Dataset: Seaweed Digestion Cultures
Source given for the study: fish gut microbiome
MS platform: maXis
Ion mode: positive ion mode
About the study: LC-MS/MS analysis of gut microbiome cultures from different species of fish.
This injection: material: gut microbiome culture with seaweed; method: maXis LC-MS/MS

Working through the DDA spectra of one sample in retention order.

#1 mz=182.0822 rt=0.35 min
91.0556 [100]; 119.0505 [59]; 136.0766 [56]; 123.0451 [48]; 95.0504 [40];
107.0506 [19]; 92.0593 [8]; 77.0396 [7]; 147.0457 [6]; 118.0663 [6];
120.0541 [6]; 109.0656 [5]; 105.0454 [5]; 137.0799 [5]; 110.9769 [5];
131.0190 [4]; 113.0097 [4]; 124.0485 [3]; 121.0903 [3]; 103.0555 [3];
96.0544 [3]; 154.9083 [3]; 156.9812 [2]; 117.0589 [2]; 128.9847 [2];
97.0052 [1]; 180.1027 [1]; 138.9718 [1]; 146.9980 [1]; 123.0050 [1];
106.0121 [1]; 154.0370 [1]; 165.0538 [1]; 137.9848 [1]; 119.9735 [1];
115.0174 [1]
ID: Peaks explained: 136.0766 C8H10NO+, 123.0451 C7H7O2+, 119.0505 C8H7O+, 107.0506 C7H7O+, 95.0504 C6H7O+, 91.0556 C7H7+. [M+H]+ of Tyrosine (C9H11NO3); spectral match. NC(Cc1ccc(O)cc1)C(=O)O

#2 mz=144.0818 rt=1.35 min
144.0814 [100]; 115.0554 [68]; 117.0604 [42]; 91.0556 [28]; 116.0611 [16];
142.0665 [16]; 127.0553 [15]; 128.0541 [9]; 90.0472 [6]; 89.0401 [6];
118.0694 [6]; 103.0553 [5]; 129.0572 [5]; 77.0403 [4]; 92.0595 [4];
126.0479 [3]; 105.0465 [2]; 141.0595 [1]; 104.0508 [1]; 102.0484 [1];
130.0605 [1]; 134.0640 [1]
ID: Peaks explained: 127.0553 C10H7+, 115.0554 C9H7+, 91.0556 C7H7+. The ion is C10H10N+. Confidence 1.00.

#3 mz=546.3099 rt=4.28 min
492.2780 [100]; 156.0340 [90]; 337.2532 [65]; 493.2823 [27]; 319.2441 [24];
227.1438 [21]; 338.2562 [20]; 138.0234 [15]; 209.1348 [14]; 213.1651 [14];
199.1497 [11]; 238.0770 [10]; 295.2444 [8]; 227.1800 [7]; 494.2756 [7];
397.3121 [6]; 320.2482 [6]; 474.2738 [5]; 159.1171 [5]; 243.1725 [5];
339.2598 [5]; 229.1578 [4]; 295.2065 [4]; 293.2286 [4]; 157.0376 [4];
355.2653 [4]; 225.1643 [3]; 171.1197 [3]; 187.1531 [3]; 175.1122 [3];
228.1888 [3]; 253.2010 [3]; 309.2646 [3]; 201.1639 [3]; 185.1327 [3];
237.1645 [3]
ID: Fragments: 337.2532 C24H33O+, 156.0340 C3H10NO4S+. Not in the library, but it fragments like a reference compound (CC(CCC(=O)NC(CS(=O)(=O)O)C(=O)O)C1CCC2C3C(O)CC4CC(O)CCC4(C)C3CC(O)C12C) offset by -13.9793 = +H2 -O. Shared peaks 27, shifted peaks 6. Likely C27H47NO8S, observed as [M+H]+. Most simply a carbonyl reduced to CH2, position undetermined. The link is tentative.

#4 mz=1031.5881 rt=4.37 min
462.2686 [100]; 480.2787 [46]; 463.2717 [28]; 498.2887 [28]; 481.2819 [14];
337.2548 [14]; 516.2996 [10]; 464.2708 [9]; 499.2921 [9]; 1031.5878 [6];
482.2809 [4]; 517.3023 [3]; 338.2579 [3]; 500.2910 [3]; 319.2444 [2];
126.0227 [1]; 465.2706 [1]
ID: The ion is C52H91N2O14S2+. Confidence 1.00.
Possible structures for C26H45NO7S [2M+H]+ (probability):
- Taurocholic acid, CC(CCC(=O)NCCS(=O)(=O)O)C1CCC2C3C(O)CC4CC(O)CCC4(C)C3CC(O)C12C: 0.30
- CC1CC(O)CC2CC(O)C3C(CC(O)C4(C)C(C(C)CCC(=O)NCCS(=O)(=O)O)CCC34)C12: 0.03
- something else: 0.67

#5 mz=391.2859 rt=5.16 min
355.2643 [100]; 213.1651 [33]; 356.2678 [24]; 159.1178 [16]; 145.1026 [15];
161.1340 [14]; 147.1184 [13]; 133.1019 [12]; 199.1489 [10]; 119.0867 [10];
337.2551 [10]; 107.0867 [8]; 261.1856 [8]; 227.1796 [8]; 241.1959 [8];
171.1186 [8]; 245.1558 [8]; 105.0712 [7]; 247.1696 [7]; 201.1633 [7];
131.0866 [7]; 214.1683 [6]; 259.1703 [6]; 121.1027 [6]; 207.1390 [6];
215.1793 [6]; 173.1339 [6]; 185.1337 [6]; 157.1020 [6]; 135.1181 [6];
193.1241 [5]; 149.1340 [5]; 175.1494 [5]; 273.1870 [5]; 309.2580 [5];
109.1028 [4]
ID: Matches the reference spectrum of cholic acid. Formula C24H40O5, ion [M+H-H2O]+, structure CC(CCC(=O)O)C1CCC2C3C(O)CC4CC(O)CCC4(C)C3CC(O)C12C. Could also be 1beta,3alpha,7alpha-Trihydroxy-5beta-cholan-24-oic Acid (CC(CCC(=O)O)C1CCC2C3C(O)CC4CC(O)CC(O)C4(C)C3CCC12C).

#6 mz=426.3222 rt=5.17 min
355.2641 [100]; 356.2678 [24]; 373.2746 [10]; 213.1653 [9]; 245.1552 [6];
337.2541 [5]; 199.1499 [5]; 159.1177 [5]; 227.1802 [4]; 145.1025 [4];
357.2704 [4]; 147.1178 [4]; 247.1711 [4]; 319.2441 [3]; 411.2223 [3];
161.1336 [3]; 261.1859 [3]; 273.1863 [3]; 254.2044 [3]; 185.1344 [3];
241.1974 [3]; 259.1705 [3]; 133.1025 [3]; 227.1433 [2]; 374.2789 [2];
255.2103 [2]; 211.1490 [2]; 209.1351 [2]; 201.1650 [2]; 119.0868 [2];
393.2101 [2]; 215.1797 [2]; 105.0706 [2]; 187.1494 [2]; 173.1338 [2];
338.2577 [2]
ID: Peaks explained: 373.2746 C24H37O3+, 355.2641 C24H35O2+. Formula C24H40O5, ion [M+NH4]+. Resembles cholic acid (OC(=O)CCC(C)C1CCC2C3C(O)CC4CC(O)CCC4(C)C3CC(O)C12C) but not peak for peak; possibly an isomer.

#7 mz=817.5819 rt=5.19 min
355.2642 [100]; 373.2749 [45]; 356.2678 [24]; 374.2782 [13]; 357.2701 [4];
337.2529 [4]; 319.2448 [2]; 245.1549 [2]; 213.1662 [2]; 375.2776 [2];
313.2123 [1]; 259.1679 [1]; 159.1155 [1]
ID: Ion formula probably C48H81O10+. Confidence 0.72.
Possible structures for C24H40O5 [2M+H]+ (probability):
- cholic acid, CC(CCC(=O)O)C1CCC2C3C(O)CC4CC(O)CCC4(C)C3CC(O)C12C: 0.30
- something else: 0.70

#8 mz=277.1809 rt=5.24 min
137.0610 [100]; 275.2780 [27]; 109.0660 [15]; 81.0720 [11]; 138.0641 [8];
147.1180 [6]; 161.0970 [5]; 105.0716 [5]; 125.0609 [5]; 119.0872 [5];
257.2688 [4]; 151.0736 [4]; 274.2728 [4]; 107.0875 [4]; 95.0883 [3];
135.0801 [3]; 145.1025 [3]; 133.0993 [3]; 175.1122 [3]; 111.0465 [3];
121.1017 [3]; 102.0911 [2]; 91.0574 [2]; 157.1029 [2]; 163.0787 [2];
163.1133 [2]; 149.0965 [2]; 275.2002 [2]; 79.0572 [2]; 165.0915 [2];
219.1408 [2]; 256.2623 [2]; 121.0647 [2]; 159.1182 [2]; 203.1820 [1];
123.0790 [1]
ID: The ion is C17H25O3+. Confidence 1.00.

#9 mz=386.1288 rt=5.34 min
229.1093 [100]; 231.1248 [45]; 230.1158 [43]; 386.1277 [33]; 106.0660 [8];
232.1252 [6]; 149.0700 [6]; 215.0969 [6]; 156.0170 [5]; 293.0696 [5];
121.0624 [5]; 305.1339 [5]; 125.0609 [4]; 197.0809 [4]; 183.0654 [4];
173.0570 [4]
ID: Fragments: 231.1248 C12H15N4O+, 229.1093 C12H13N4O+, 106.0660 C7H8N+. C18H20N5O3S+; most likely C18H19N5O3S as [M+H]+. No structure assigned. Confidence 0.97.
Possible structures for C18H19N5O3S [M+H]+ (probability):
- Nc1ccc(S(=O)(=O)Nc2nc3ccccc3nc2N2CCOCC2)cc1: 0.11
- something else: 0.89

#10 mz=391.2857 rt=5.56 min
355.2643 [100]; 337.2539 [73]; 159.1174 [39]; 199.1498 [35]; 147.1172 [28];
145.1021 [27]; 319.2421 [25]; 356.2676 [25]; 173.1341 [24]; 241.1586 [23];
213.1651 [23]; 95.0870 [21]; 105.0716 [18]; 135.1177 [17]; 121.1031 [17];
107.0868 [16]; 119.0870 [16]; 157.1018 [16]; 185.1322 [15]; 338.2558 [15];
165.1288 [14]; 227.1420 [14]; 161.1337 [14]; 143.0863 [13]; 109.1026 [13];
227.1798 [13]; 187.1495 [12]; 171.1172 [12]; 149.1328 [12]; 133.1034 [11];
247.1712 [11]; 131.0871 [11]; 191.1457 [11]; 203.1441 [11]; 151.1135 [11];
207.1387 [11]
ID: C24H39O4+; most likely C24H38O4 as [M+H]+. No structure assigned. Likely class: Steroids and steroid derivatives. Confidence 0.78.
Possible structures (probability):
- CC(CCC(=O)O)C1CCC2C3CC(=O)C4CC(O)CCC4(C)C3CCC12C as [M+H]+: 0.16
- 3beta,7beta-Dihydroxychol-5-en-24-oic Acid, CC(CCC(=O)O)C1CCC2C3C(O)C=C4CC(O)CCC4(C)C3CCC12C as [M+H]+: 0.06
- Muricholic acid, CC(CCC(=O)O)C1CCC2C3C(O)C(O)C4CC(O)CCC4(C)C3CCC12C as [M+H-H2O]+: 0.04
- 12alpha-hydroxy-3-oxo-5beta-cholan-24-oate, CC(CCC(=O)O)C1CCC2C3CCC4CC(=O)CCC4(C)C3CC(O)C12C as [M+H]+: 0.04
- something else: 0.70

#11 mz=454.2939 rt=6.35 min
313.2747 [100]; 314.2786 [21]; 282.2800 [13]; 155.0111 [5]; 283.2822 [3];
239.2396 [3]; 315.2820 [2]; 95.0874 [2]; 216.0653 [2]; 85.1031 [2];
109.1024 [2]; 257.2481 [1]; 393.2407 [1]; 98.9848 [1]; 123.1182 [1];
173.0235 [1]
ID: [M+H]+ of LPE 16:0, C21H44NO7P (rule-based lipid annotation).

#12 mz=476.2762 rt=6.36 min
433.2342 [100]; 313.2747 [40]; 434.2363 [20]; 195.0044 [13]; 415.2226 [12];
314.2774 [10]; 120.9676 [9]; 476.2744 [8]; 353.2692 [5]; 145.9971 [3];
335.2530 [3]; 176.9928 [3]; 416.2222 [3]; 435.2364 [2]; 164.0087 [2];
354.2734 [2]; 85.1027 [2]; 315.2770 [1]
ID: Lipid LPE 16:0 (C21H44NO7P, [M+Na]+), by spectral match.

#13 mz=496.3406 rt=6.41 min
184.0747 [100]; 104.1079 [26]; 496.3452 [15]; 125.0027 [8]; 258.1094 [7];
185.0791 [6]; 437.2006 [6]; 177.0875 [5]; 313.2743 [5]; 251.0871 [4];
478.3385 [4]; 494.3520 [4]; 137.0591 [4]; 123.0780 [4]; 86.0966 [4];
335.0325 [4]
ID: LPC 16:0, C24H50NO7P, [M+H]+; lysophosphatidylcholine by its class-specific fragments. Branching and the place of the chain on the backbone are not determined.

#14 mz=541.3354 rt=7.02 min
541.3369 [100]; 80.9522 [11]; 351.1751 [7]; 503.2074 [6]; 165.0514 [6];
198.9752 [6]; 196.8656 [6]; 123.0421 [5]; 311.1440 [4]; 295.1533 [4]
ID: Unknown.

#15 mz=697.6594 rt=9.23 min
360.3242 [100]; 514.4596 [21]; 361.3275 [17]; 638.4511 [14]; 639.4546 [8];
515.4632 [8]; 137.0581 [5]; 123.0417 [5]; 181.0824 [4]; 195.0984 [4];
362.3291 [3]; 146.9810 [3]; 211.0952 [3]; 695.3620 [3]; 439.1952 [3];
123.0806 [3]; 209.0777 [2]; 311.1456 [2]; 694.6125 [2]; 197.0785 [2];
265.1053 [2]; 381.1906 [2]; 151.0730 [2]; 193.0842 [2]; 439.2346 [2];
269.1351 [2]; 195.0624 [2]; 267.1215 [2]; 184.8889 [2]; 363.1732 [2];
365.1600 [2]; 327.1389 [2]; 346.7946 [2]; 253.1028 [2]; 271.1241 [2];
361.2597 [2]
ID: The ion is C44H86N2NaO2+. This ion alone may not settle the call. Confidence 0.98.

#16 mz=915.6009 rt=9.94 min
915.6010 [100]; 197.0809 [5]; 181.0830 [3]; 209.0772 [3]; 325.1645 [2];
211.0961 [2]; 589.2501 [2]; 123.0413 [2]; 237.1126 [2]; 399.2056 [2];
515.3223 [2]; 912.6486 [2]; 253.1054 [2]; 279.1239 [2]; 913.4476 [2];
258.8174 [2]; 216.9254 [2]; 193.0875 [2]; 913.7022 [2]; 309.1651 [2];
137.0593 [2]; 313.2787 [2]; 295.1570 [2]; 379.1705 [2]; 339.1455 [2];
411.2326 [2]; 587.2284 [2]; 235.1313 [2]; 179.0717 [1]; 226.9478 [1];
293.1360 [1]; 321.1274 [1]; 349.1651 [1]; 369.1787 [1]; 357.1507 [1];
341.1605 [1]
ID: Unknown.

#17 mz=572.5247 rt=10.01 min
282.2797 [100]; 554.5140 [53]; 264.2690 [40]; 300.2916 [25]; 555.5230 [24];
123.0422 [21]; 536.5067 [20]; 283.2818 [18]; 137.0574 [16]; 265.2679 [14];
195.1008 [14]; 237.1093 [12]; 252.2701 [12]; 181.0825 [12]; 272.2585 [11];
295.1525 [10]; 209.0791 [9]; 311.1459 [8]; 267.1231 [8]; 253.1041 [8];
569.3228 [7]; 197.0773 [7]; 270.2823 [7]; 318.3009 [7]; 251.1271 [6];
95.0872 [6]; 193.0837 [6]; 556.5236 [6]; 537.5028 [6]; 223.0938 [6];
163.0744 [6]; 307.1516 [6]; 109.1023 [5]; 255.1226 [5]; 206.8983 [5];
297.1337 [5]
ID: C34H70NO5+; most likely C34H69NO5 as [M+H]+. No structure assigned. Confidence 0.92.
